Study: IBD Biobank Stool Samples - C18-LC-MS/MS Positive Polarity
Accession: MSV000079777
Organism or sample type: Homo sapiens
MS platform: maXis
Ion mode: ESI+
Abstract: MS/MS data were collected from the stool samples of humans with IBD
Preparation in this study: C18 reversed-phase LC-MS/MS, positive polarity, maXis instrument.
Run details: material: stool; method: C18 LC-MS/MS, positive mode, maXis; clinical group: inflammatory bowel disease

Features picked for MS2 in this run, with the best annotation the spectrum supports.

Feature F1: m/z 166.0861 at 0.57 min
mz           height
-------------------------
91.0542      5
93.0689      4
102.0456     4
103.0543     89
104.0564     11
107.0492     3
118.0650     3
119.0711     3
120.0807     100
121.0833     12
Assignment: [M+H]+ of Phenylalanine (C9H11NO2); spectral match. O=C(O)C(N)Cc1ccccc1. Compound class: Organic acids and derivatives / Carboxylic acids and derivatives.
Peak formulas, by exact mass: 120.0807: C8H10N+ phenylalanine immonium | 118.0650: C8H8N+ (loss of CH4O2) | 107.0492: C7H7O+ (loss of C2H5NO) | 103.0543: C8H7+ (loss of CH5NO2) | 93.0689: C7H9+ (loss of C2H3NO2) | 91.0542: C7H7+ benzyl/tropylium

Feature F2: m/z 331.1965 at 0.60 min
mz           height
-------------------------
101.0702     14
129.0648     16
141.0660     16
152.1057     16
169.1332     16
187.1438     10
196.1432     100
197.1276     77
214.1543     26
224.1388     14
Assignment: Ion C14H27N4O5+, likely [M+H]+ of C14H26N4O5; structure open. Confidence 0.95.
Peak formulas, by exact mass: 224.1388: C11H18N3O2+ | 214.1543: C10H20N3O2+ | 197.1276: C10H17N2O2+ | 196.1432: C10H18N3O+ | 187.1438: C9H19N2O2+ | 169.1332: C9H17N2O+ | 152.1057: C9H14NO+ | 141.0660: C6H9N2O2+ | 129.0648: C5H9N2O2+ | 101.0702: C4H9N2O+
Ranked candidates for C14H26N4O5 [M+H]+: Gln-Leu-Ala, CC(C)CC(NC(=O)C(N)CCC(N)=O)C(=O)NC(C)C(=O)O, p=0.45 | Gln-Ile-Ala, CCC(C)C(NC(=O)C(N)CCC(N)=O)C(=O)NC(C)C(=O)O, p=0.11 | other, p=0.44

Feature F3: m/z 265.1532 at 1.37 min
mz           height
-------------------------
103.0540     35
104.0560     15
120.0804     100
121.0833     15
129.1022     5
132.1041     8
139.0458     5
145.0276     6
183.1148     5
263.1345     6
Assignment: Ion C14H21N2O3+, likely [M+H]+ of C14H20N2O3; structure open. Class: Carboxylic acids and derivatives. Confidence 0.96.
Peak formulas, by exact mass: 145.0276: C9H5O2+ | 129.1022: C6H13N2O+ | 120.0804: C8H10N+ | 103.0540: C8H7+

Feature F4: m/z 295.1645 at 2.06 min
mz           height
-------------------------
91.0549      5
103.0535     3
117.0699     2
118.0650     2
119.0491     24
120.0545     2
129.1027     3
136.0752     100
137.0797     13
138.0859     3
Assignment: [M+H]+ of C15H22N2O4: H-Tyr-Leu-OH, CC(C)CC(NC(=O)C(N)Cc1ccc(O)cc1)C(=O)O, or an isomer much like it. Class: Carboxylic acids and derivatives. Confidence 0.92.
Peak formulas, by exact mass: 136.0752: C8H10NO+ | 119.0491: C8H7O+ | 91.0549: C7H7+
Ranked candidates for C15H22N2O4 [M+H]+: H-Tyr-Leu-OH, CC(C)CC(NC(=O)C(N)Cc1ccc(O)cc1)C(=O)O, p=0.39 | H-Tyr-Ile-OH, CCC(C)C(NC(=O)C(N)Cc1ccc(O)cc1)C(=O)O, p=0.09 | other, p=0.52

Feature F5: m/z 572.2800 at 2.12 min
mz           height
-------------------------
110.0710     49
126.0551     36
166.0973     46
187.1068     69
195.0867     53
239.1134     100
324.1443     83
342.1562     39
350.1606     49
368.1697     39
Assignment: Ion C27H38N7O7+, likely [M+H]+ of C27H37N7O7; structure open. Class: Polypeptides. Confidence 0.92.
Peak formulas, by exact mass: 350.1606: C19H20N5O2+ | 239.1134: C10H15N4O3+ | 187.1068: C8H15N2O3+ | 166.0973: C8H12N3O+ | 126.0551: C6H8NO2+ | 110.0710: C5H8N3+
Ranked candidates for C27H37N7O7 [M+H]+: CC(NC(=O)C1CCCN1C(=O)C(Cc1ccccc1)NC(=O)C(NC(=O)C(N)Cc1cnc[nH]1)C(C)O)C(=O)O (in silico), p=0.21 | other, p=0.79

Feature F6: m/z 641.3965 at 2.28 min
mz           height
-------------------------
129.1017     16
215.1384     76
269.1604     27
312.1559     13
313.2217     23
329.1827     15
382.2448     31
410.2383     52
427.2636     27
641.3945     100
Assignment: Ion C29H53N8O8+, likely [M+H]+ of C29H52N8O8; structure open. Confidence 0.96.
Peak formulas, by exact mass: 641.3945: C29H53N8O8+ precursor | 427.2636: C19H35N6O5+ | 410.2383: C19H32N5O5+ | 329.1827: C15H21N8O+ | 313.2217: C15H29N4O3+ | 269.1604: C12H21N4O3+ | 215.1384: C10H19N2O3+ | 129.1017: C6H13N2O+

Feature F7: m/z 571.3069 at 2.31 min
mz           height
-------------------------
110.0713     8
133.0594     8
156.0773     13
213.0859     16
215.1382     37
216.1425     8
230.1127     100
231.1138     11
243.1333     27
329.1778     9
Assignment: Ion C25H43N6O9+, likely [M+H]+ of C25H42N6O9; structure open. Class: Polypeptides. Confidence 0.97.
Peak formulas, by exact mass: 230.1127: C9H16N3O4+ | 215.1382: C10H19N2O3+ | 213.0859: C9H13N2O4+ | 133.0594: C4H9N2O3+ | 110.0713: C5H8N3+
Ranked candidates for C25H42N6O9 [M+H]+: CCC(C)C(NC(=O)C(N)CCC(=O)O)C(=O)NC(C(=O)N1CCCC1C(=O)NC(CC(N)=O)C(=O)O)C(C)C, p=0.49 | other, p=0.51

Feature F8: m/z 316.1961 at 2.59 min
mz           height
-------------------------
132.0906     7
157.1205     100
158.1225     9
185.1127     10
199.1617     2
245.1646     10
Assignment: Not annotated.

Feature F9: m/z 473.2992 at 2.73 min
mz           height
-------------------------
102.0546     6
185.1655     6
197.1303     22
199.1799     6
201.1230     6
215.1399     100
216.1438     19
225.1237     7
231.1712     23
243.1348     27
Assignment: Composition C22H41N4O7+; not identified further. Confidence 0.94.
Peak formulas, by exact mass: 243.1348: C14H17N3O+• | 231.1712: C14H21N3+• | 225.1237: C11H17N2O3+ | 215.1399: C13H17N3+• | 201.1230: C9H17N2O3+ | 199.1799: C11H23N2O+ | 102.0546: C4H8NO2+

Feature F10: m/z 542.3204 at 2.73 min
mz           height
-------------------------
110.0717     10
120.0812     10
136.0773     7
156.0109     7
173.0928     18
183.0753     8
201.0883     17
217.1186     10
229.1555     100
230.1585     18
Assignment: Ion C25H44N5O8+, likely [M+H]+ of C25H43N5O8; structure open. Class: Polypeptides. Confidence 0.91.
Peak formulas, by exact mass: 229.1555: C14H19N3+• | 217.1186: C9H17N2O4+ | 201.0883: C11H11N3O+• | 183.0753: C8H11N2O3+ | 120.0812: C8H10N+ | 110.0717: C5H8N3+

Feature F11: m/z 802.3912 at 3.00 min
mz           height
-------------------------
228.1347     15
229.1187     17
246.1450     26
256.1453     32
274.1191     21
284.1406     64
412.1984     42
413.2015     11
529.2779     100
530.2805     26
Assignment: Ion C40H52N9O9+, likely [M+H]+ of C40H51N9O9; structure open. Class: Carboxylic acids and derivatives. Confidence 0.93.
Ranked candidates for C40H51N9O9 [M+H]+: CC(C)C(NC(=O)C(CCC(N)=O)NC(=O)C(Cc1c[nH]c2ccccc12)NC(=O)C1CCCN1C(=O)C(Cc1c[nH]c2ccccc12)NC(=O)C(N)CO)C(=O)O (in silico), p=0.18 | other, p=0.82

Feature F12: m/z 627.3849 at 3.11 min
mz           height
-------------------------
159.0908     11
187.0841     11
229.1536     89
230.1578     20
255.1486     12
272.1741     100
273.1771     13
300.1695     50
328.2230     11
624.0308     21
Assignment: Ion C33H51N6O6+, likely [M+H]+ of C33H50N6O6; structure open. Class: Polypeptides. Confidence 0.96.
Peak formulas, by exact mass: 328.2230: C16H30N3O4+ | 300.1695: C17H22N3O2+ | 272.1741: C16H22N3O+ | 255.1486: C16H19N2O+ | 229.1536: C11H21N2O3+ | 159.0908: C10H11N2+

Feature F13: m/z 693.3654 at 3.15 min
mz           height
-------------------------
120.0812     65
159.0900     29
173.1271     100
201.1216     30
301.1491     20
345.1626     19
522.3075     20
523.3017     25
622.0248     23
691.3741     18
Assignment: Ion C39H46FN8O3+; neutral C39H45FN8O3, RDBE 21; structure open.
Peak formulas, by exact mass: 301.1491: C13H17N8O+ | 173.1271: C8H17N2O2+

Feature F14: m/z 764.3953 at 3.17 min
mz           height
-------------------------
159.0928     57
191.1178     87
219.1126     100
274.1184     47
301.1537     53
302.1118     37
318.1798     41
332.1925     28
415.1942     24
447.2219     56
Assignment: Ion C39H54N7O9+, likely [M+H]+ of C39H53N7O9; structure open. Confidence 0.92.
Peak formulas, by exact mass: 447.2219: C22H31N4O6+ | 332.1925: C13H26N5O5+ | 318.1798: C17H24N3O3+ | 302.1118: C15H16N3O4+ | 301.1537: C17H21N2O3+ | 274.1184: C14H16N3O3+ | 219.1126: C12H15N2O2+ | 191.1178: C11H15N2O+

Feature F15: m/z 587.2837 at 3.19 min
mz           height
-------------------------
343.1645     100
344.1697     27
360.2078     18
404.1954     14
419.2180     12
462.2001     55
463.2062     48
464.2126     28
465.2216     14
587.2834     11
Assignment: Ion C33H39N4O6+, likely [M+H]+ of C33H38N4O6; structure open. Class: Tetrapyrroles and derivatives. Confidence 0.95.
Peak formulas, by exact mass: 587.2834: C33H39N4O6+ precursor | 465.2216: C26H31N3O5+• | 463.2062: C26H29N3O5+• | 462.2001: C26H28N3O5+ | 404.1954: C24H26N3O3+ | 343.1645: C19H23N2O4+
Ranked candidates for C33H38N4O6 [M+H]+: C=CC1=C(C)C(Cc2[nH]c(C=c3[nH]c(=CC4=NC(=O)C(C)C4=CC)c(C)c3CCC(=O)O)c(CCC(=O)O)c2C)NC1=O, p=0.30 | other, p=0.70

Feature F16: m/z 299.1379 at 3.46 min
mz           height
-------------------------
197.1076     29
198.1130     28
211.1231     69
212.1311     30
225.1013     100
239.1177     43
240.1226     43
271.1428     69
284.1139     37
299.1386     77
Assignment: Composition C17H19N2O3+; not identified further. May be an in-source fragment. Confidence 0.99.
Peak formulas, by exact mass: 299.1386: C17H19N2O3+ precursor | 284.1139: C16H16N2O3+• | 271.1428: C16H19N2O2+ (loss of CO) | 239.1177: C15H15N2O+ (loss of C2H4O2) | 225.1013: C14H13N2O+ (loss of C3H6O2) | 212.1311: C14H16N2+• | 211.1231: C14H15N2+ (loss of C3H4O3) | 197.1076: C13H13N2+

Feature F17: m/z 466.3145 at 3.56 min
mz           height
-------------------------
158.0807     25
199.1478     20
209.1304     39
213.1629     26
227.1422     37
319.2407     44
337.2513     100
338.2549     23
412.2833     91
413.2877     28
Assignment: Level 3: C26H43NO6 | [M+H]+ | glycocholic acid or isomer | C1(C(C)CCC(O)=NCC(=O)O)CCC2C3C(O)CC4CC(O)CCC4(C)C3CC(O)C12C. Belongs to Steroids and steroid derivatives.
Peak formulas, by exact mass: 412.2833: C26H38NO3+ (loss of 3 H2O) | 337.2513: C24H33O+ | 319.2407: C24H31+ | 227.1422: C16H19O+ | 213.1629: C16H21+ | 209.1304: C16H17+ | 199.1478: C15H19+ | 158.0807: C7H12NO3+

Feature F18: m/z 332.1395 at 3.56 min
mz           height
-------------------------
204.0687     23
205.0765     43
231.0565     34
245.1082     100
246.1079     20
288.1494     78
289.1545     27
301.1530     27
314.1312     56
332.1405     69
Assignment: Ion C17H19FN3O3+, likely [M+H]+ of C17H18FN3O3; structure open. Class: Quinolines and derivatives. Confidence 1.00.
Peak formulas, by exact mass: 332.1405: C17H19FN3O3+ precursor | 288.1494: C16H19FN3O+ (loss of CO2) | 245.1082: C14H14FN2O+ (loss of C3H5NO2) | 231.0565: C12H8FN2O2+ | 205.0765: C11H10FN2O+ | 204.0687: C11H9FN2O+•

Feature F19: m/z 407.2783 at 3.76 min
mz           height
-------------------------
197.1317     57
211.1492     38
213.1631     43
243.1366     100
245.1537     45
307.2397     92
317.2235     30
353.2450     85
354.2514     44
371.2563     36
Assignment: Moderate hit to 3-alpha-7-beta-12-keto, CC(CCC(=O)O)C1CCC2C3C(O)CC4CC(O)CCC4(C)C3CC(=O)C12C; C24H38O5 as [M+H]+. The formula is firmer than the structure.
Peak formulas, by exact mass: 371.2563: C24H35O3+ (loss of 2 H2O) | 353.2450: C24H33O2+ (loss of 3 H2O) | 317.2235: C24H29+ (loss of H10O5) | 307.2397: C23H31+ | 245.1537: C16H21O2+ | 213.1631: C16H21+ | 197.1317: C15H17+

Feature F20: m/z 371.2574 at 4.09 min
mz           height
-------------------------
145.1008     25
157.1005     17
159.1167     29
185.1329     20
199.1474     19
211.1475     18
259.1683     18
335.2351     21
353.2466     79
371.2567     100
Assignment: Composition C24H35O3+; not identified further. Class: Steroids and steroid derivatives. Confidence 1.00.
Peak formulas, by exact mass: 371.2567: C24H35O3+ precursor | 353.2466: C24H33O2+ (loss of H2O) | 335.2351: C24H31O+ (loss of 2 H2O) | 259.1683: C17H23O2+ | 211.1475: C16H19+ | 199.1474: C15H19+ | 159.1167: C12H15+ | 157.1005: C12H13+ | 145.1008: C11H13+

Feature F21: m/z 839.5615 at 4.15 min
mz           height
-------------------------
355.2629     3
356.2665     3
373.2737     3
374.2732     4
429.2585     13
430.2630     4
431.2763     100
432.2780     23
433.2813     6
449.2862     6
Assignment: Composition C48H80NaO10+; not identified further. Confidence 1.00.

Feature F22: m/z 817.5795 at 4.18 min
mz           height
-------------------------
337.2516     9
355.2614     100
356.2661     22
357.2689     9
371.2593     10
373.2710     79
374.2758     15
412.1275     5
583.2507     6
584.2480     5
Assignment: Composition C48H81O10+; not identified further. Class: Steroids and steroid derivatives. Confidence 1.00.
Peak formulas, by exact mass: 373.2710: C24H37O3+ | 355.2614: C24H35O2+ | 337.2516: C24H33O+
Ranked candidates for C24H40O5 [2M+H]+: cholic acid, CC(CCC(=O)O)C1CCC2C3C(O)CC4CC(O)CCC4(C)C3CC(O)C12C, p=0.30 | other, p=0.70

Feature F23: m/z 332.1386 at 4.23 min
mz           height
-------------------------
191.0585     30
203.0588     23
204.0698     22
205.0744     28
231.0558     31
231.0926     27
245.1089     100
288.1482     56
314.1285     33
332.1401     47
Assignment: Ion C17H19FN3O3+, likely [M+H]+ of C17H18FN3O3; structure open. Class: Quinolines and derivatives. Confidence 1.00.
Peak formulas, by exact mass: 332.1401: C17H19FN3O3+ precursor | 314.1285: C17H17FN3O2+ (loss of H2O) | 288.1482: C16H19FN3O+ (loss of CO2) | 245.1089: C14H14FN2O+ (loss of C3H5NO2) | 231.0926: C13H12FN2O+ | 231.0558: C12H8FN2O2+ | 205.0744: C14H9N2+

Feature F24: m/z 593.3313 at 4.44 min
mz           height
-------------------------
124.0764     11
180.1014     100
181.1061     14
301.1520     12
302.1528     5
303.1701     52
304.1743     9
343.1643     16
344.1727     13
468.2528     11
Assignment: Ion C33H45N4O6+, likely [M+H]+ of C33H44N4O6; structure open. Confidence 0.94.
Peak formulas, by exact mass: 468.2528: C31H34NO3+ | 344.1727: C22H22N3O+ | 343.1643: C19H23N2O4+ | 303.1701: C17H23N2O3+ | 301.1520: C17H21N2O3+ | 180.1014: C10H14NO2+
Ranked candidates for C33H44N4O6 [M+H]+: Urobilinogen, CCC1=C(C)C(Cc2[nH]c(Cc3[nH]c(CC4NC(=O)C(C)=C4CC)c(C)c3CCC(=O)O)c(CCC(=O)O)c2C)NC1=O, p=0.47 | CCC1=C(C)C(Cc2[nH]c(Cc3[nH]c(CC4NC(=O)C(CC)=C4C)c(C)c3CCC(=O)O)c(CCC(=O)O)c2C)NC1=O, p=0.14 | other, p=0.39

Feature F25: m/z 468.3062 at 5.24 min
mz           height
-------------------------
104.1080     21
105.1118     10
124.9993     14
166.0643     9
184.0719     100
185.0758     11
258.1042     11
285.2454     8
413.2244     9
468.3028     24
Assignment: [M+H]+ of LPC 14:0, C22H46NO7P (rule-based lipid annotation).
Peak formulas, by exact mass: 468.3028: C22H47NO7P+ precursor | 184.0719: C5H15NO4P+ | 166.0643: C12H8N+ | 124.9993: C2H6O4P+

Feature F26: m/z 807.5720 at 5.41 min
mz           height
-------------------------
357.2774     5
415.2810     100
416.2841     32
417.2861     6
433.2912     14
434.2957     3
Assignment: Composition C48H80NaO8+; not identified further. Confidence 0.97.
Peak formulas, by exact mass: 357.2774: C24H37O2+

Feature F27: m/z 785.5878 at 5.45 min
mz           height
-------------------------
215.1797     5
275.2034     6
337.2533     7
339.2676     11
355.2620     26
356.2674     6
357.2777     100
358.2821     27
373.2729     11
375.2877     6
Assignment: Composition C48H81O8+; not identified further. Confidence 1.00.
Peak formulas, by exact mass: 375.2877: C24H39O3+ | 373.2729: C24H37O3+ | 357.2777: C24H37O2+ | 355.2620: C24H35O2+ | 339.2676: C24H35O+ | 337.2533: C24H33O+ | 215.1797: C16H23+
Ranked candidates for C24H40O4 [2M+H]+: Deoxycholic acid, CC(CCC(=O)O)C1CCC2C3CCC4CC(O)CCC4(C)C3CC(O)C12C, p=0.30 | ChenoDeoxyCholic acid, CC(CCC(=O)O)C1CCC2C3C(O)CC4CC(O)CCC4(C)C3CCC12C, p=0.13 | Hyodeoxycholic acid, CC(CCC(=O)O)C1CCC2C3CC(O)C4CC(O)CCC4(C)C3CCC12C, p=0.05 | CC(CCC(=O)O)C1CCC2C3CCC4CC(O)CCC4(C)C3C(O)CC12C, p=0.04 | 1beta,3alpha-Dihydroxy-5beta-cholan-24-oic Acid, CC(CCC(=O)O)C1CCC2C3CCC4CC(O)CC(O)C4(C)C3CCC12C, p=0.03 | other, p=0.45

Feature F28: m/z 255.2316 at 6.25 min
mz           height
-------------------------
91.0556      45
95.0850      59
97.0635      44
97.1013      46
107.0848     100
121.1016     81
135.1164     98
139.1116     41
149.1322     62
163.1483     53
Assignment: Composition C16H31O2+; not identified further. Confidence 1.00.
Peak formulas, by exact mass: 139.1116: C9H15O+ | 135.1164: C10H15+ | 121.1016: C9H13+ | 107.0848: C8H11+ | 97.1013: C7H13+ | 97.0635: C6H9O+ | 95.0850: C7H11+

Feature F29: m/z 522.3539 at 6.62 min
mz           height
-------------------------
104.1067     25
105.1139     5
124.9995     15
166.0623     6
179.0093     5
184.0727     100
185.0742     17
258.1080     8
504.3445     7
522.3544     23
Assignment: Composition C26H53NO7P+; not identified further. Class: Glycerophospholipids. Confidence 1.00.
Peak formulas, by exact mass: 522.3544: C26H53NO7P+ precursor | 504.3445: C26H51NO6P+ (loss of H2O) | 258.1080: C8H21NO6P+ | 184.0727: C5H15NO4P+ | 179.0093: C5H8O5P+ | 166.0623: C5H13NO3P+ | 124.9995: C2H6O4P+ | 104.1067: C5H14NO+

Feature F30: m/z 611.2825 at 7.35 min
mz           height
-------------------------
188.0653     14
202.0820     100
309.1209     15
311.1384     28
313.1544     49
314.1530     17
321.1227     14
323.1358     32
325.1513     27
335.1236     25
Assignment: Ion C33H40N4NaO6+, likely [M+Na]+ of C33H40N4O6; structure open. Class: Tetrapyrroles and derivatives. Confidence 0.92.
Peak formulas, by exact mass: 323.1358: C17H20N2NaO3+ | 314.1530: C22H20NO+ | 188.0653: C6H10N3O4+
Ranked candidates for C33H40N4O6 [M+Na]+: C=CC1=C(C)C(Cc2[nH]c(Cc3[nH]c(CC4NC(=O)C(C)=C4C=C)c(C)c3CCC(=O)O)c(CCC(=O)O)c2C)NC1=O, p=0.28 | other, p=0.72

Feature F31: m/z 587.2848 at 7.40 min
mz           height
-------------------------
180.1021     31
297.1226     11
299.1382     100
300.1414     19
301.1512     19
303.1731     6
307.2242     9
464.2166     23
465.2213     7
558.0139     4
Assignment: Ion C33H39N4O6+, likely [M+H]+ of C33H38N4O6; structure open. Confidence 0.94.
Peak formulas, by exact mass: 464.2166: C26H30N3O5+ | 303.1731: C22H23O+ | 299.1382: C17H19N2O3+ | 297.1226: C17H17N2O3+ | 180.1021: C10H14NO2+
Ranked candidates for C33H38N4O6 [M+H]+: C=CC1=C(C)C(=Cc2[nH]c(Cc3[nH]c(CC4NC(=O)C(C)=C4C=C)c(C)c3CCC(=O)O)c(CCC(=O)O)c2C)NC1=O, p=0.44 | other, p=0.56
